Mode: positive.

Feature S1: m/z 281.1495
107.049 (0.017) C7H7O+
133.065 (0.010) C9H9O+
134.060 (0.086) C8H8NO+
135.064 (0.007)
136.076 (0.076) C8H10NO+
137.079 (0.008)
148.076 (0.010)
158.997 (0.007)
169.058 (0.007)
176.071 (0.031) C10H10NO2+
182.081 (0.006)
235.144 (0.242) C13H19N2O2+ loss of CH2O2
236.147 (0.043)
281.149 (1.000) C14H21N2O4+ precursor
Annotation: Ion formula probably C14H21N2O4+. Likely class: Carboxylic acids and derivatives. Retention time: 37 s.

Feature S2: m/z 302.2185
86.096 (0.405) C5H12N+
101.060 (0.173) C5H9O2+
102.091 (0.074) C5H12NO+
116.071 (0.109) C5H10NO2+
130.086 (0.449) C6H12NO2+
134.081 (0.366) C5H12NO3+
137.060 (0.088) C8H9O2+
143.118 (0.390) C7H15N2O+
156.113 (0.225) C7H14N3O+
171.113 (0.110) C8H15N2O2+
172.108 (0.373) C7H14N3O2+
181.086 (0.085)
285.192 (0.084) C13H25N4O3+ loss of NH3
302.219 (1.000) C13H28N5O3+ precursor
Annotation: C13H28N5O3+; most likely C13H27N5O3 as [M+H]+. No structure assigned. Likely class: Carboxylic acids and derivatives. Retention time: 38 s.

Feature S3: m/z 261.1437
84.045 (0.417) C4H6NO+
86.097 (0.473) C5H12N+
102.055 (0.200) C4H8NO2+
104.071 (0.129) C4H10NO2+
129.102 (0.110) C6H13N2O+
132.102 (0.365) C6H14NO2+
144.066 (0.455) C6H10NO3+
147.076 (0.207) C5H11N2O3+
162.076 (1.000) C6H12NO4+ loss of C5H9NO
163.080 (0.072)
197.129 (0.401) C10H17N2O2+ loss of CH2O2 + H2O
242.150 (0.072)
243.134 (0.296) C11H19N2O4+ loss of H2O
261.144 (0.131) C11H21N2O5+ precursor
Annotation: Ion formula probably C11H21N2O5+. Retention time: 41 s.

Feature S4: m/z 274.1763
84.081 (0.018)
86.097 (0.089) C5H12N+
104.071 (0.137) C4H10NO2+
143.118 (1.000) C7H15N2O+
144.066 (0.035)
144.103 (0.025)
144.122 (0.088)
161.092 (0.037)
161.128 (0.020)
162.077 (0.016)
171.113 (0.296) C8H15N2O2+
172.117 (0.036)
203.139 (0.028)
232.928 (0.024)
Annotation: C12H24N3O4+; most likely C12H23N3O4 as [M+H]+. No structure assigned. Retention time: 43 s.

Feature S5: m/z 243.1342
84.045 (0.510) C4H6NO+
84.082 (0.041) C5H10N+
86.097 (1.000) C5H12N+
87.101 (0.052)
129.067 (0.063)
129.102 (0.089)
132.102 (0.456) C6H14NO2+
133.107 (0.033)
141.066 (0.053)
197.128 (0.437) C10H17N2O2+ loss of CH2O2
198.132 (0.068)
203.053 (0.091)
203.139 (0.047)
243.134 (0.115) C11H19N2O4+ precursor
Annotation: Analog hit: Pyroglutamylvaline | CC(C)C(NC(=O)C1CCC(=O)N1)C(=O)O | [M+H]+ | delta +14.0157 | +CH2. (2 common, 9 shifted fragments) That gives C11H18N2O4 ([M+H]+). Most simply one more CH2 (methylated form or homolog), position undetermined. The scaffold is a hypothesis. Possibly an in-source product of S3. Retention time: 43 s.

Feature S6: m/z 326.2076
85.029 (0.149) C4H5O2+
86.096 (0.203) C5H12N+
98.060 (0.063) C5H8NO+
116.071 (0.181) C5H10NO2+
127.039 (0.063) C6H7O3+
166.086 (0.060) C9H12NO2+
183.149 (0.422) C10H19N2O+
211.144 (0.353) C11H19N2O2+
212.148 (0.061)
213.123 (1.000) C10H17N2O3+
214.127 (0.137)
225.121 (0.215)
282.142 (0.380)
326.209 (0.093) C16H28N3O4+ precursor
Annotation: C16H28N3O4+; most likely C16H27N3O4 as [M+H]+. No structure assigned. Likely class: Polypeptides. Retention time: 44 s.
Possible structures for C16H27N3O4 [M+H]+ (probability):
  Ile-Pro-Pro, CCC(C)C(N)C(=O)N1CCCC1C(=O)N1CCCC1C(=O)O (24%)
  Leu-Pro-Pro, CC(C)CC(N)C(=O)N1CCCC1C(=O)N1CCCC1C(=O)O (21%)
  other (55%)

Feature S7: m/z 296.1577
81.071 (0.008) C6H9+
85.028 (0.009) C4H5O2+
86.097 (0.161) C5H12N+
87.100 (0.017)
97.101 (0.009) C7H13+
107.049 (0.015) C7H7O+
136.076 (0.021) C8H10NO+
162.091 (0.015) C10H12NO+
190.086 (0.010) C11H12NO2+
208.097 (0.008) C11H14NO3+ loss of CH9N2NaO
232.928 (0.016)
249.160 (0.009)
250.938 (0.009)
296.158 (1.000) C12H23N3NaO4+ precursor
Annotation: C12H23N3NaO4+; most likely C12H23N3O4 as [M+Na]+. No structure assigned. Likely class: Carboxylic acids and derivatives. This ion alone may not settle the call. Retention time: 47 s.

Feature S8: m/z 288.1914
86.060 (0.038)
86.096 (0.063) C5H12N+
90.977 (0.047)
131.082 (0.074) C5H11N2O2+
132.104 (0.035)
159.079 (0.054)
159.115 (0.164)
171.149 (1.000) C9H19N2O+
172.153 (0.122)
189.126 (0.161) C11H15N3+•
199.144 (0.345) C10H19N2O2+ loss of C3H7NO2
200.147 (0.049)
243.080 (0.052)
248.904 (0.040)
Annotation: C13H26N3O4+; most likely C13H25N3O4 as [M+H]+. No structure assigned. Retention time: 47 s.

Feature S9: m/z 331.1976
84.044 (0.112) C4H6NO+
85.029 (0.120) C4H5O2+
86.097 (0.638) C5H12N+
87.055 (0.112) C3H7N2O+
102.055 (0.383) C4H8NO2+
104.071 (0.146) C4H10NO2+
130.050 (0.084) C5H8NO3+
143.118 (0.388) C7H15N2O+
144.066 (0.279) C6H10NO3+
147.076 (1.000) C5H11N2O3+
157.134 (0.372) C8H17N2O+
162.076 (0.485) C6H12NO4+
171.113 (0.110) C8H15N2O2+
183.113 (0.089) C9H15N2O2+
Annotation: C14H27N4O5+; most likely C14H26N4O5 as [M+H]+. No structure assigned. Retention time: 47 s.

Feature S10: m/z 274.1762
84.045 (0.136) C4H6NO+
84.081 (0.043) C5H10N+
86.097 (0.651) C5H12N+
104.071 (0.078) C4H10NO2+
129.102 (0.090) C6H13N2O+
143.118 (0.605) C7H15N2O+
144.066 (0.795) C6H10NO3+
144.122 (0.049)
145.069 (0.063)
161.092 (1.000) C6H13N2O3+
162.096 (0.072)
171.113 (0.194) C8H15N2O2+
257.150 (0.061) C12H21N2O4+ loss of NH3
274.176 (0.156) C12H24N3O4+ precursor
Annotation: C12H24N3O4+; most likely C12H23N3O4 as [M+H]+. No structure assigned. Likely class: Carboxylic acids and derivatives. Retention time: 49 s.
Possible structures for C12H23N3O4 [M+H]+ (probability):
  COC(=O)C(CCC(N)=O)NC(=O)C(N)CC(C)C (in silico) (13%)
  CCC(C)C(N)C(=O)NC(CCC(N)=O)C(=O)OC (in silico) (5%)
  other (82%)

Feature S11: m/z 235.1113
86.097 (0.154) C5H12N+
87.100 (0.066)
104.053 (1.000) C4H10NS+
105.057 (0.050)
120.081 (0.049) C8H10N+
136.043 (0.236) C4H10NO2S+ loss of C5H9NO
146.029 (0.037)
164.019 (0.082)
172.955 (0.038)
177.057 (0.042)
179.107 (0.055)
187.108 (0.118) C8H15N2O3+ loss of CH4S
213.923 (0.069)
235.111 (0.168) C9H19N2O3S+ precursor
Annotation: C9H19N2O3S+; most likely C9H18N2O3S as [M+H]+. No structure assigned. Likely class: Carboxylic acids and derivatives. Retention time: 49 s.

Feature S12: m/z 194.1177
84.081 (0.062) C5H10N+
107.049 (0.047) C7H7O+ loss of C4H9NO
109.959 (0.035)
133.065 (0.030) C9H9O+ loss of C2H7NO
135.044 (0.538) C8H7O2+ loss of C3H9N
136.048 (0.055)
140.071 (0.040) C7H10NO2+ loss of C4H6
144.102 (0.049) C7H14NO2+ loss of C4H2
150.055 (0.240) C8H8NO2+ loss of C3H8
161.060 (0.030)
170.973 (0.036)
172.952 (0.038)
178.050 (0.367)
194.118 (1.000) C11H16NO2+ precursor
Annotation: Ion formula C11H16NO2+; adduct and structure open. Retention time: 51 s.

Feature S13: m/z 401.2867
86.097 (0.275) C5H12N+
129.104 (0.045)
130.086 (0.127) C6H12NO2+
142.099 (0.073)
147.114 (0.021)
172.108 (0.236) C7H14N3O2+
185.165 (0.266) C10H21N2O+
186.170 (0.021)
189.137 (0.033)
213.160 (0.079) C11H21N2O2+
271.181 (0.075)
366.255 (0.035)
384.268 (0.048)
401.287 (1.000) C18H37N6O4+ precursor
Annotation: C18H37N6O4+; most likely C18H36N6O4 as [M+H]+. No structure assigned. Likely class: Polypeptides. Retention time: 55 s.

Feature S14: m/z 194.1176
89.060 (0.027)
107.049 (0.045) C7H7O+ loss of C4H9NO
109.959 (0.037)
135.044 (0.600) C8H7O2+ loss of C3H9N
136.047 (0.065)
140.071 (0.030) C7H10NO2+ loss of C4H6
141.970 (0.029)
150.055 (0.219) C8H8NO2+ loss of C3H8
166.050 (0.028)
170.092 (0.028)
170.973 (0.038)
172.953 (0.034)
178.050 (0.297)
194.118 (1.000) C11H16NO2+ precursor
Annotation: Ion formula C11H16NO2+; adduct and structure open. Retention time: 56 s.

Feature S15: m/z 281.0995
86.097 (0.038)
110.072 (0.040)
120.066 (0.099) C4H10NO3+
120.081 (0.085)
136.062 (1.000) C5H6N5+
137.067 (0.058)
158.999 (0.048)
162.041 (0.689) C6H4N5O+
163.045 (0.055)
174.969 (0.044)
175.087 (0.062)
200.070 (0.100)
246.076 (0.056)
281.099 (0.130) C10H13N6O4+ precursor
Annotation: C10H13N6O4+; most likely C10H12N6O4 as [M+H]+. No structure assigned. Retention time: 58 s.
Possible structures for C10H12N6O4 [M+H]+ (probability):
  3-hydroxy-2-(7H-purin-6-ylcarbamoylamino)butanoic acid, CC(O)C(NC(=O)Nc1ncnc2nc[nH]c12)C(=O)O (47%)
  other (53%)

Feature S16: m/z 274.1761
84.045 (0.138) C4H6NO+
86.097 (0.859) C5H12N+
87.100 (0.051)
115.087 (0.057) C5H11N2O+
143.082 (0.055) C6H11N2O2+
144.066 (0.818) C6H10NO3+
144.102 (0.065) C7H14NO2+
145.069 (0.062)
157.134 (0.224) C8H17N2O+
161.092 (1.000) C6H13N2O3+
162.096 (0.070)
185.129 (0.051) C9H17N2O2+ loss of C3H7NO2
257.150 (0.081) C12H21N2O4+ loss of NH3
274.176 (0.176) C12H24N3O4+ precursor
Annotation: C12H24N3O4+; most likely C12H23N3O4 as [M+H]+. No structure assigned. Likely class: Carboxylic acids and derivatives. Retention time: 61 s.
Possible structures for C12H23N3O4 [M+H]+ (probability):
  COC(=O)C(CCC(N)=O)NC(=O)C(N)CC(C)C (in silico) (13%)
  CCC(C)C(N)C(=O)NC(CCC(N)=O)C(=O)OC (in silico) (5%)
  other (82%)

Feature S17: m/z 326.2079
85.029 (0.178) C4H5O2+
86.097 (0.168) C5H12N+
105.018 (0.136) C3H5O4+
116.071 (0.221) C5H10NO2+
117.091 (0.198) C6H13O2+
127.039 (0.129) C6H7O3+
136.076 (0.281) C8H10NO+
137.079 (0.112)
162.076 (0.139) C6H12NO4+
183.149 (0.433) C10H19N2O+
211.144 (0.408) C11H19N2O2+
213.124 (1.000) C10H17N2O3+
214.127 (0.126)
308.158 (0.108)
Annotation: C16H28N3O4+; most likely C16H27N3O4 as [M+H]+. No structure assigned. Likely class: Polypeptides. Retention time: 61 s.
Possible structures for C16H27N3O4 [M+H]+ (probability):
  Ile-Pro-Pro, CCC(C)C(N)C(=O)N1CCCC1C(=O)N1CCCC1C(=O)O (24%)
  Leu-Pro-Pro, CC(C)CC(N)C(=O)N1CCCC1C(=O)N1CCCC1C(=O)O (21%)
  other (55%)

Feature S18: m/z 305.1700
82.065 (0.055) C5H8N+
84.081 (0.087) C5H10N+
86.097 (0.227) C5H12N+
100.076 (1.000) C5H10NO+
101.079 (0.067)
116.071 (0.109) C5H10NO2+
132.102 (0.105) C6H14NO2+
146.081 (0.726) C6H12NO3+
157.134 (0.110) C8H17N2O+
215.139 (0.080) C10H19N2O3+ loss of C3H6O3
259.165 (0.285) C12H23N2O4+ loss of CH2O2
261.055 (0.056)
287.159 (0.092) C13H23N2O5+ loss of H2O
305.171 (0.236) C13H25N2O6+ precursor
Annotation: C13H25N2O6+; most likely C13H24N2O6 as [M+H]+. No structure assigned. Retention time: 62 s.

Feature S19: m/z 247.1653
86.097 (1.000) C5H12N+
87.100 (0.065)
102.055 (0.017) C4H8NO2+
116.071 (0.226) C5H10NO2+
117.074 (0.016)
124.087 (0.014)
134.081 (0.820) C5H12NO3+
135.085 (0.054)
144.066 (0.139)
188.071 (0.024)
189.074 (0.014)
229.155 (0.104)
230.159 (0.014)
247.165 (0.044) C11H23N2O4+ precursor
Annotation: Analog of Isoleucylglutamate (CCC(C)C(N)C(=O)NC(CCC(=O)O)C(=O)O); mass difference -13.9793, +H2 -O. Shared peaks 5, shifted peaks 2. That gives C11H22N2O4 ([M+H]+). Treat the relationship as a lead only. Retention time: 62 s.

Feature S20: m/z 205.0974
118.065 (0.094) C8H8N+ loss of C3H5NO2
132.081 (0.046) C9H10N+ loss of C2H3NO2
142.065 (0.011) C10H8N+ loss of CH5NO2
144.081 (0.126) C10H10N+ loss of CH3NO2
145.084 (0.015)
146.060 (0.770) C9H8NO+ loss of C2H5NO
147.063 (0.094)
159.092 (0.081) C10H11N2+ loss of CH2O2
160.076 (0.010) C10H10NO+ loss of CH3NO
160.095 (0.011)
170.060 (0.042) C11H8NO+ loss of H2O + NH3
188.071 (1.000) C11H10NO2+ loss of NH3
189.074 (0.159)
205.097 (0.010) C11H13N2O2+ precursor
Annotation: Tryptophan, C11H12N2O2, [M+H]+, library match (level 2). SMILES NC(Cc1c[nH]c2ccccc12)C(=O)O Could also be O=C(O)CNCc1c[nH]c2ccccc12. Compound class: Indoles and derivatives. Retention time: 63 s.

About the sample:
Species: Zea mays
Instrument: Q-Exactive
Preparation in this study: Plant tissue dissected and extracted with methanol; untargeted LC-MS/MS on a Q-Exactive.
Material: corn plant tissue
Treatment: untreated control
Extract: methanol
Title: Corn-Bacillus Interaction V
